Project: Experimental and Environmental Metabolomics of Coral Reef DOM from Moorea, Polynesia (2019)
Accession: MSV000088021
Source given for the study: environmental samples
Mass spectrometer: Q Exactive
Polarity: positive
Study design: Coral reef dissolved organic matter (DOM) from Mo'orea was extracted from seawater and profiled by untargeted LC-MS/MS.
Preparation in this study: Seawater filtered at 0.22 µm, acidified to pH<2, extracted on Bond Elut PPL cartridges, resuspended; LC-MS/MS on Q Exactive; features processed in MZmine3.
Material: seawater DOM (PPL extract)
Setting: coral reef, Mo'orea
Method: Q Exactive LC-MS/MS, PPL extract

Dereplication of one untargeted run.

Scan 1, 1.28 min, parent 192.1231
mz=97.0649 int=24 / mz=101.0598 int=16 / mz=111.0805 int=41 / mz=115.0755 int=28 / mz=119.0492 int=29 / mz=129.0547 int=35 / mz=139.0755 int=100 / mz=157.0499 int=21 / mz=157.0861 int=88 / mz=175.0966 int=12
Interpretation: Likely formula C8H14O4 ([M+NH4]+, ion C8H18NO4+). (p = 0.96).
Assigned peaks: 97.0649 C6H9O+ (C2H9NO3 lost); 101.0598 C5H9O2+ (C3H9NO2 lost); 111.0805 C7H11O+ (CH7NO3 lost); 115.0755 C6H11O2+ (C2H7NO2 lost); 129.0547 C6H9O3+ (C2H9NO lost); 157.0861 C8H13O3+ (H2O + NH3 lost); 175.0966 C8H15O4+ (NH3 lost)

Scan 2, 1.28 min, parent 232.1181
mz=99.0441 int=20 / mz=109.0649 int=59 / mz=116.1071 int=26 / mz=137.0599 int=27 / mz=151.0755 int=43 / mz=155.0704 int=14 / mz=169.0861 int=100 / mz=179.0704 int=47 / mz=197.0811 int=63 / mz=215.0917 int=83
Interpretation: Ion formula C10H18NO5+; adduct and structure open. (p = 1.00).
Assigned peaks: 99.0441 C5H7O2+ (C5H11NO3 lost); 109.0649 C7H9O+ (C3H9NO4 lost); 137.0599 C8H9O2+ (C2H9NO3 lost); 151.0755 C9H11O2+ (CH7NO3 lost); 155.0704 C8H11O3+ (C2H7NO2 lost); 169.0861 C9H13O3+ (CH5NO2 lost); 179.0704 C10H11O3+ (2 H2O + NH3 lost); 197.0811 C10H13O4+ (H2O + NH3 lost); 215.0917 C10H15O5+ (NH3 lost)

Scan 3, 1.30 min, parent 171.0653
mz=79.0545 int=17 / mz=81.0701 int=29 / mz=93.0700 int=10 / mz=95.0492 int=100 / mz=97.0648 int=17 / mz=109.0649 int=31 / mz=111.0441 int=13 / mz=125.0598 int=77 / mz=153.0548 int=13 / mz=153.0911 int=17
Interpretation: Ion formula C8H11O4+; adduct and structure open. (p = 1.00).
Assigned peaks: 79.0545 C6H7+ (C2H4O4 lost); 81.0701 C6H9+ (C2H2O4 lost); 93.0700 C7H9+ (CH2O4 lost); 95.0492 C6H7O+ (C2H4O3 lost); 97.0648 C6H9O+ (C2H2O3 lost); 109.0649 C7H9O+ (CH2O3 lost); 111.0441 C6H7O2+ (C2H4O2 lost); 153.0548 C8H9O3+ (H2O lost)

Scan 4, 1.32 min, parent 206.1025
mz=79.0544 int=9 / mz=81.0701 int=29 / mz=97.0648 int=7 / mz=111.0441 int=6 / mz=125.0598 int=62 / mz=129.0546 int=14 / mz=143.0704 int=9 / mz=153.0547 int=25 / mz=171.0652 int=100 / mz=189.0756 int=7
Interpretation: Likely formula C8H12O5 ([M+NH4]+, ion C8H16NO5+). (p = 0.99).
Assigned peaks: 79.0544 C6H7+ (C2H9NO5 lost); 81.0701 C6H9+ (C2H7NO5 lost); 97.0648 C6H9O+ (C2H7NO4 lost); 111.0441 C6H7O2+ (C2H9NO3 lost); 129.0546 C6H9O3+ (C2H7NO2 lost); 143.0704 C7H11O3+ (CH5NO2 lost); 153.0547 C8H9O3+ (2 H2O + NH3 lost); 171.0652 C8H11O4+ (H2O + NH3 lost); 189.0756 C8H13O5+ (NH3 lost)

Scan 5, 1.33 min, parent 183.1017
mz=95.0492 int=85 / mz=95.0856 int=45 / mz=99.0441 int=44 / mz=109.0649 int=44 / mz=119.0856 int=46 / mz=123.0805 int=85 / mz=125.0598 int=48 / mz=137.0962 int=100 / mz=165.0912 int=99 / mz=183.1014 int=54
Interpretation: Ion formula C10H15O3+; adduct and structure open. (p = 1.00).
Assigned peaks: 95.0492 C6H7O+ (C4H8O2 lost); 95.0856 C7H11+ (C3H4O3 lost); 99.0441 C5H7O2+ (C5H8O lost); 109.0649 C7H9O+ (C3H6O2 lost); 119.0856 C9H11+ (CH2O2 + H2O lost); 183.1014 C10H15O3+ (precursor)

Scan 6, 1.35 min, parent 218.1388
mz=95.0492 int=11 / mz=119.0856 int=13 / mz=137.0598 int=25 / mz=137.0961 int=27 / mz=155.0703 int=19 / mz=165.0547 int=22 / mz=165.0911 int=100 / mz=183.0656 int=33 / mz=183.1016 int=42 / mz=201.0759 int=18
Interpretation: Likely formula C10H16O4 ([M+NH4]+, ion C10H20NO4+). (p = 0.99).
Assigned peaks: 95.0492 C6H7O+ (C4H13NO3 lost); 119.0856 C9H11+ (CH9NO4 lost); 137.0598 C8H9O2+ (C2H11NO2 lost); 155.0703 C8H11O3+ (C2H9NO lost); 183.1016 C10H15O3+ (H2O + NH3 lost)

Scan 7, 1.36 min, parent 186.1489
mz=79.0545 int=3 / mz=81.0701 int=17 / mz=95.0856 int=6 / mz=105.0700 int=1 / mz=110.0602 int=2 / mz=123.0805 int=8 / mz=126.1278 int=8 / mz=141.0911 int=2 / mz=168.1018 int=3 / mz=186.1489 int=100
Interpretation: Likely formula C10H19NO2 ([M+H]+, ion C10H20NO2+). (p = 0.88).
Assigned peaks: 79.0545 C6H7+ (C4H13NO2 lost); 81.0701 C6H9+ (C4H11NO2 lost); 95.0856 C7H11+ (C3H9NO2 lost); 105.0700 C8H9+ (C2H11NO2 lost); 126.1278 C8H16N+ (C2H4O2 lost); 141.0911 C8H13O2+ (C2H7N lost); 186.1489 C10H20NO2+ (precursor)

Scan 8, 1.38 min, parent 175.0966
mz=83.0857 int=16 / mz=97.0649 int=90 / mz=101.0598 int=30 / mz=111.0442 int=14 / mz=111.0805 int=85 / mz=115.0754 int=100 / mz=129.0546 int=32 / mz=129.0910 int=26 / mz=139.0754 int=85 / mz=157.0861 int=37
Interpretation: Ion formula C8H15O4+; adduct and structure open. (p = 1.00).
Assigned peaks: 83.0857 C6H11+ (C2H4O4 lost); 97.0649 C6H9O+ (C2H6O3 lost); 101.0598 C5H9O2+ (C3H6O2 lost); 111.0442 C6H7O2+ (C2H8O2 lost); 111.0805 C7H11O+ (CH2O2 + H2O lost); 115.0754 C6H11O2+ (C2H4O2 lost); 129.0546 C6H9O3+ (C2H6O lost); 129.0910 C7H13O2+ (CH2O2 lost); 157.0861 C8H13O3+ (H2O lost)

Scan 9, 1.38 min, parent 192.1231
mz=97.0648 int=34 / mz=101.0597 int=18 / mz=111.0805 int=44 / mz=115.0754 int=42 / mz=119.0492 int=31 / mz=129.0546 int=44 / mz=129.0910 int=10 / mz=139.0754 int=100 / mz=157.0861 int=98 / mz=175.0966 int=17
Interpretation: Likely formula C8H14O4 ([M+NH4]+, ion C8H18NO4+). (p = 0.97).
Ranked candidates for C8H14O4 [M+NH4]+: 35% Suberic acid, O=C(O)CCCCCCC(=O)O; 65% not listed
Assigned peaks: 97.0648 C6H9O+ (C2H9NO3 lost); 101.0597 C5H9O2+ (C3H9NO2 lost); 111.0805 C7H11O+ (CH7NO3 lost); 115.0754 C6H11O2+ (C2H7NO2 lost); 129.0546 C6H9O3+ (C2H9NO lost); 129.0910 C7H13O2+ (CH5NO2 lost); 157.0861 C8H13O3+ (H2O + NH3 lost); 175.0966 C8H15O4+ (NH3 lost)

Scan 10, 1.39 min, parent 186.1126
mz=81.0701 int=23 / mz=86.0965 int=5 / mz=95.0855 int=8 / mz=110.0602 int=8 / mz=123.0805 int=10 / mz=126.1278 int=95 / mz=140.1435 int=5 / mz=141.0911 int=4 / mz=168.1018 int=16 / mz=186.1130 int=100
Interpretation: Ion formula C9H16NO3+; adduct and structure open. (p = 0.99).
Assigned peaks: 81.0701 C6H9+ (C3H7NO3 lost); 86.0965 C5H12N+ (C4H4O3 lost); 95.0855 C7H11+ (C2H5NO3 lost); 110.0602 C6H8NO+ (C3H8O2 lost); 168.1018 C9H14NO2+ (H2O lost); 186.1130 C9H16NO3+ (precursor)

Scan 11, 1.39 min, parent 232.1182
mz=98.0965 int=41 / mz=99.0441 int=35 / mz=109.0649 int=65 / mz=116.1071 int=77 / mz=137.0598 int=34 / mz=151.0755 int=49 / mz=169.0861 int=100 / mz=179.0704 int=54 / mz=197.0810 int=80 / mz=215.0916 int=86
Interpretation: Ion formula C10H18NO5+; adduct and structure open. (p = 1.00).
Assigned peaks: 99.0441 C5H7O2+ (C5H11NO3 lost); 109.0649 C7H9O+ (C3H9NO4 lost); 137.0598 C8H9O2+ (C2H9NO3 lost); 151.0755 C9H11O2+ (CH7NO3 lost); 169.0861 C9H13O3+ (CH5NO2 lost); 179.0704 C10H11O3+ (2 H2O + NH3 lost); 197.0810 C10H13O4+ (H2O + NH3 lost); 215.0916 C10H15O5+ (NH3 lost)

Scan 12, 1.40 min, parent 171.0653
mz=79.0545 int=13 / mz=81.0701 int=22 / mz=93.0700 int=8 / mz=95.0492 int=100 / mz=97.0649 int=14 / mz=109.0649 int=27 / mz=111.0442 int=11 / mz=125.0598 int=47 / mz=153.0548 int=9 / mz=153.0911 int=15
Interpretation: Ion formula C8H11O4+; adduct and structure open. (p = 1.00).
Assigned peaks: 79.0545 C6H7+ (C2H4O4 lost); 81.0701 C6H9+ (C2H2O4 lost); 93.0700 C7H9+ (CH2O4 lost); 95.0492 C6H7O+ (C2H4O3 lost); 97.0649 C6H9O+ (C2H2O3 lost); 109.0649 C7H9O+ (CH2O3 lost); 111.0442 C6H7O2+ (C2H4O2 lost); 153.0548 C8H9O3+ (H2O lost)

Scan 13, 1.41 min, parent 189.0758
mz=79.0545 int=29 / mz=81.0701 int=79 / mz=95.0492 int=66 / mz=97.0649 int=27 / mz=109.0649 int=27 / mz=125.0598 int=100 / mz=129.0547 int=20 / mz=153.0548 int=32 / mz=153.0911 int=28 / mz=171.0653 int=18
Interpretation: Likely formula C8H12O5 ([M+H]+, ion C8H13O5+). (p = 0.72).
Assigned peaks: 79.0545 C6H7+ (C2H6O5 lost); 81.0701 C6H9+ (C2H4O5 lost); 95.0492 C6H7O+ (C2H6O4 lost); 97.0649 C6H9O+ (C2H4O4 lost); 109.0649 C7H9O+ (CH4O4 lost); 129.0547 C6H9O3+ (C2H4O2 lost); 153.0548 C8H9O3+ (2 H2O lost); 171.0653 C8H11O4+ (H2O lost)

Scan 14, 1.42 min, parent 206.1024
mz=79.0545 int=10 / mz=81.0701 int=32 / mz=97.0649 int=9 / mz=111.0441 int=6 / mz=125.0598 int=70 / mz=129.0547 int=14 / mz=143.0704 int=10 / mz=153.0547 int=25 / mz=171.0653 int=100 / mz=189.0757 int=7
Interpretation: Likely formula C8H12O5 ([M+NH4]+, ion C8H16NO5+). (p = 0.99).
Assigned peaks: 79.0545 C6H7+ (C2H9NO5 lost); 81.0701 C6H9+ (C2H7NO5 lost); 97.0649 C6H9O+ (C2H7NO4 lost); 111.0441 C6H7O2+ (C2H9NO3 lost); 129.0547 C6H9O3+ (C2H7NO2 lost); 143.0704 C7H11O3+ (CH5NO2 lost); 153.0547 C8H9O3+ (2 H2O + NH3 lost); 171.0653 C8H11O4+ (H2O + NH3 lost); 189.0757 C8H13O5+ (NH3 lost)

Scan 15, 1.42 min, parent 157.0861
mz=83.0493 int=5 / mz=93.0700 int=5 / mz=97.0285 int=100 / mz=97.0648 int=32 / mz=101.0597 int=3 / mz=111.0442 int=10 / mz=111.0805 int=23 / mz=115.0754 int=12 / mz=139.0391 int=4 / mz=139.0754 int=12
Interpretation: Ion formula C8H13O3+; adduct and structure open. (p = 1.00).
Assigned peaks: 83.0493 C5H7O+ (C3H6O2 lost); 93.0700 C7H9+ (CH2O2 + H2O lost); 97.0285 C5H5O2+ (C3H8O lost); 97.0648 C6H9O+ (C2H4O2 lost); 111.0442 C6H7O2+ (C2H6O lost); 111.0805 C7H11O+ (CH2O2 lost); 115.0754 C6H11O2+ (C2H2O lost)

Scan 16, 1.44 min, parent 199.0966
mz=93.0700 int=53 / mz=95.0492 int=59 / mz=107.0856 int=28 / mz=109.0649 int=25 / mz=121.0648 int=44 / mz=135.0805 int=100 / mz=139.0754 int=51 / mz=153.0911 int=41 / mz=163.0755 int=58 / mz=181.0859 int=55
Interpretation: Level 3: related to the [M+H]+ ion of 7,8-dihydroxy-3,5,7-trimethyl-8,8a-dihydro-1H-isochromen-6(7H)-one, CC1=CC2=C(C)C(=O)C(C)(O)C(O)C2CO1, with -C2H2 (-26.0157 Da). That gives C10H14O4 ([M+H]+). The formula is firmer than the structure.
Assigned peaks: 93.0700 C7H9+ (C3H6O4 lost); 95.0492 C6H7O+ (C4H8O3 lost); 107.0856 C8H11+ (C2H4O4 lost); 109.0649 C7H9O+ (C3H6O3 lost); 163.0755 C10H11O2+ (2 H2O lost); 181.0859 C10H13O3+ (H2O lost)

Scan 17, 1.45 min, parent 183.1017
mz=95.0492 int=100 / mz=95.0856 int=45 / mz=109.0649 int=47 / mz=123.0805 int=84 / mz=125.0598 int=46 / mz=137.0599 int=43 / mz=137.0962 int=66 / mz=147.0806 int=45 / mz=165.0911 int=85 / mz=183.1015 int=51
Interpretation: Ion formula C10H15O3+; adduct and structure open. (p = 1.00).
Assigned peaks: 95.0492 C6H7O+ (C4H8O2 lost); 95.0856 C7H11+ (C3H4O3 lost); 109.0649 C7H9O+ (C3H6O2 lost); 137.0599 C8H9O2+ (C2H6O lost); 147.0806 C10H11O+ (2 H2O lost); 183.1015 C10H15O3+ (precursor)

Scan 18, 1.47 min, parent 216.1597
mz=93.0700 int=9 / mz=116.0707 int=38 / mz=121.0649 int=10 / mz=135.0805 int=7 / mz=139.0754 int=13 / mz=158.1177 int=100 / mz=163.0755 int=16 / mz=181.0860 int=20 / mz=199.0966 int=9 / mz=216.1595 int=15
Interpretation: Likely formula C11H21NO3 ([M+H]+, ion C11H22NO3+). (p = 0.90).
Ranked candidates for C11H21NO3 [M+H]+: 18% CC(=O)CC(C)NC(CC(C)C)C(=O)O; 4% CCC(C)C(NC(C)CC(C)=O)C(=O)O; 78% not listed
Assigned peaks: 93.0700 C7H9+ (C4H13NO3 lost); 116.0707 C5H10NO2+ (C6H12O lost); 158.1177 C8H16NO2+ (C3H6O lost); 216.1595 C11H22NO3+ (precursor)

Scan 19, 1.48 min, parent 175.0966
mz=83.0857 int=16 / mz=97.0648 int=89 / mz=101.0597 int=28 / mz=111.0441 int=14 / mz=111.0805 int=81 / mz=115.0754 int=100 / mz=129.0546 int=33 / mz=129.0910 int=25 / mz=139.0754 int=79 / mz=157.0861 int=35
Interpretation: Ion formula C8H15O4+; adduct and structure open. (p = 1.00).
Assigned peaks: 83.0857 C6H11+ (C2H4O4 lost); 97.0648 C6H9O+ (C2H6O3 lost); 101.0597 C5H9O2+ (C3H6O2 lost); 111.0441 C6H7O2+ (C2H8O2 lost); 111.0805 C7H11O+ (CH2O2 + H2O lost); 115.0754 C6H11O2+ (C2H4O2 lost); 129.0546 C6H9O3+ (C2H6O lost); 129.0910 C7H13O2+ (CH2O2 lost); 157.0861 C8H13O3+ (H2O lost)

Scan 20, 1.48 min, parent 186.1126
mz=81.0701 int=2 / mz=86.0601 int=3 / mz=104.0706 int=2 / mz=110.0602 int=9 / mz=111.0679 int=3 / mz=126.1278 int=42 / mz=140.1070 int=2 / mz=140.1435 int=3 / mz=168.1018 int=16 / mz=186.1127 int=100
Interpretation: Ion formula C9H16NO3+; adduct and structure open. (p = 0.98).
Assigned peaks: 81.0701 C6H9+ (C3H7NO3 lost); 86.0601 C4H8NO+ (C5H8O2 lost); 104.0706 C4H10NO2+ (C5H6O lost); 110.0602 C6H8NO+ (C3H8O2 lost); 168.1018 C9H14NO2+ (H2O lost); 186.1127 C9H16NO3+ (precursor)
